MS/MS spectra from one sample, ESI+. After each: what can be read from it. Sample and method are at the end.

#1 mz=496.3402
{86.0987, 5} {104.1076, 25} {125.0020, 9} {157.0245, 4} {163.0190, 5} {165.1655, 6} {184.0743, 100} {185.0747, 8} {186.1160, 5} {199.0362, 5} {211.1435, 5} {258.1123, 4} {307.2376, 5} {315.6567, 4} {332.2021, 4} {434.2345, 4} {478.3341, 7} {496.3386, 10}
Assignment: Fragments are those of a lysophosphatidylcholine. Mass fits LPC 16:0, C24H50NO7P, as [M+H]+. tR 397 s.
Peak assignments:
104.1076 C5H14NO+
157.0245 C3H10O5P+
165.1655 C12H21+
199.0362 C5H12O6P+
211.1435 C9H24O3P+
307.2376 C16H36O3P+ (C8H15NO4 lost)
478.3341 C24H49NO6P+ (H2O lost)
496.3386 C24H51NO7P+ (precursor)

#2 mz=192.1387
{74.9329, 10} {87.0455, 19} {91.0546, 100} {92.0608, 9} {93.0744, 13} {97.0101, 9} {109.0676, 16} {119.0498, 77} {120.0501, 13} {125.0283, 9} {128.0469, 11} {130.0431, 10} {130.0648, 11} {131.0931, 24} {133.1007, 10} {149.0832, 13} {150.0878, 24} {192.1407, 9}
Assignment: Ion C12H18NO+, likely [M+H]+ of C12H17NO; structure open. Likely class: Benzene and substituted derivatives. Estimated probability 0.95. tR 301 s.
Peak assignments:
91.0546 C7H7+ (C5H11NO lost)
119.0498 C8H7O+ (C4H11N lost)
130.0648 C9H8N+ (C3H10O lost)
133.1007 C10H13+ (C2H5NO lost)
192.1407 C12H18NO+ (precursor)
Candidates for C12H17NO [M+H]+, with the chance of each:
25% DEET, CCN(CC)C(=O)c1cccc(C)c1
75% none of these

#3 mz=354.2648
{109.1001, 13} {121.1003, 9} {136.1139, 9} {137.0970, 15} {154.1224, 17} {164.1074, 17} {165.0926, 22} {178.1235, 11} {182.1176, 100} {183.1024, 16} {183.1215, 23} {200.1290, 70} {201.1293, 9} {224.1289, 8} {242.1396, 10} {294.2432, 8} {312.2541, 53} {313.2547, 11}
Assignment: Composition C20H36NO4+; not identified further. Estimated probability 1.00. tR 405 s.
Peak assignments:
109.1001 C8H13+
121.1003 C9H13+
136.1139 C9H14N+
137.0970 C9H13O+
154.1224 C9H16NO+
164.1074 C10H14NO+ (C10H22O3 lost)
165.0926 C10H13O2+ (C10H23NO2 lost)
178.1235 C11H16NO+ (C9H20O3 lost)
182.1176 C10H16NO2+ (C10H20O2 lost)
183.1024 C10H15O3+ (C10H21NO lost)
200.1290 C10H18NO3+ (C10H18O lost)
224.1289 C12H18NO3+ (C8H18O lost)
242.1396 C12H20NO4+ (C8H16 lost)
294.2432 C18H32NO2+ (C2H4O2 lost)
312.2541 C18H34NO3+ (C2H2O lost)

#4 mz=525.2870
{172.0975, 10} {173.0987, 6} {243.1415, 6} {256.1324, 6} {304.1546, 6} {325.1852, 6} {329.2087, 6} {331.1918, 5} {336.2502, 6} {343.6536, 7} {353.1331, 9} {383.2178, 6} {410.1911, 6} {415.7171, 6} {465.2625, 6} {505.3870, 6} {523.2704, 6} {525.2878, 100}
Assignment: Not annotated. tR 393 s.

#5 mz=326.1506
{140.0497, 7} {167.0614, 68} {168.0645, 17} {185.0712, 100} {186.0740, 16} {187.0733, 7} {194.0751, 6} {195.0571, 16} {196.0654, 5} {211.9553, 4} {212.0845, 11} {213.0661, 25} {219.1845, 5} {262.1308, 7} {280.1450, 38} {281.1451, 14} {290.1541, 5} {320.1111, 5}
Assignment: Ion C18H20N3O3+, likely [M+H]+ of C18H19N3O3; structure open. Estimated probability 0.94. tR 365 s.
Peak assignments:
140.0497 C10H6N+ (C8H14N2O3 lost)
167.0614 C11H7N2+ (C7H13NO3 lost)
185.0712 C11H9N2O+ (C7H11NO2 lost)
195.0571 C12H7N2O+ (C6H13NO2 lost)
213.0661 C12H9N2O2+ (C6H11NO lost)
280.1450 C17H18N3O+ (CH2O2 lost)
Candidates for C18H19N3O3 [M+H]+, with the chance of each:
51% CC(C)CC(NC(=O)c1cc2c(cn1)[nH]c1ccccc12)C(=O)O
7% CCC(C)C(NC(=O)c1cc2c(cn1)[nH]c1ccccc12)C(=O)O
42% none of these

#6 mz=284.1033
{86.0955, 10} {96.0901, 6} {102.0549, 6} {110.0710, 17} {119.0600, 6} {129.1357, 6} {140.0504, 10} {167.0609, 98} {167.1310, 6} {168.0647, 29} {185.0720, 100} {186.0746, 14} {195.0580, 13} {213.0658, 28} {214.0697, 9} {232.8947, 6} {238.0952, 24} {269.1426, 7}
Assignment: Ion C15H14N3O3+, likely [M+H]+ of C15H13N3O3; structure open. Likely class: Indoles and derivatives. Estimated probability 0.95. tR 301 s.
Peak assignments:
102.0549 C4H8NO2+ (C11H6N2O lost)
110.0710 C5H8N3+ (C10H6O3 lost)
119.0600 C7H7N2+ (C8H7NO3 lost)
140.0504 C10H6N+ (C5H8N2O3 lost)
167.0609 C11H7N2+ (C4H7NO3 lost)
185.0720 C11H9N2O+ (C4H5NO2 lost)
213.0658 C12H9N2O2+ (C3H5NO lost)
238.0952 C14H12N3O+ (CH2O2 lost)
Candidates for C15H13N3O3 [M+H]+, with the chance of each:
51% 2-(9H-pyrido[3,4-b]indole-3-carbonylamino)propanoic acid, CC(NC(=O)c1cc2c(cn1)[nH]c1ccccc12)C(=O)O
8% CC(NC(=O)c1nccc2c1[nH]c1ccccc12)C(=O)O (in silico)
41% none of these

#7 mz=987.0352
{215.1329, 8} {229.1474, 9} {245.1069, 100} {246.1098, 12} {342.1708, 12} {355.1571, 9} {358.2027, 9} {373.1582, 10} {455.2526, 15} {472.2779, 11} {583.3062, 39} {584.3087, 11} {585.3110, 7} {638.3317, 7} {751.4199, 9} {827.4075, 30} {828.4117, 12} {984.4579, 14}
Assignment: No confident match or formula. tR 273 s.

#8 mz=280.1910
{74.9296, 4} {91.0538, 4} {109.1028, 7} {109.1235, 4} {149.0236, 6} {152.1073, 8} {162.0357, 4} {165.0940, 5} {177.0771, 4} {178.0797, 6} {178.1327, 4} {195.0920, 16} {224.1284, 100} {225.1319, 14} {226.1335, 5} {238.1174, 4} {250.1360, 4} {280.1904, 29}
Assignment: Ion C16H26NO3+, likely [M+H]+ of C16H25NO3; structure open. Estimated probability 0.95. tR 398 s.
Peak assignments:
109.1028 C8H13+ (C8H13NO3 lost)
149.0236 C8H5O3+ (C8H21N lost)
152.1073 C9H14NO+ (C7H12O2 lost)
224.1284 C12H18NO3+ (C4H8 lost)
280.1904 C16H26NO3+ (precursor)
Candidates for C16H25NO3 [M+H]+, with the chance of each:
15% Axomadol, COc1cccc(C2(O)CC(O)CCC2CN(C)C)c1
85% none of these

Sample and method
Source given for the study: environmental samples
Acquired on: maXis
Preparation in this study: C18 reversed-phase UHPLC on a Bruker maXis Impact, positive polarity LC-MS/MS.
Material: bacterial isolate
Setting: cave
Data set: Cave Bacteria Metabolic Profiling
Keywords: Cave Bacteria
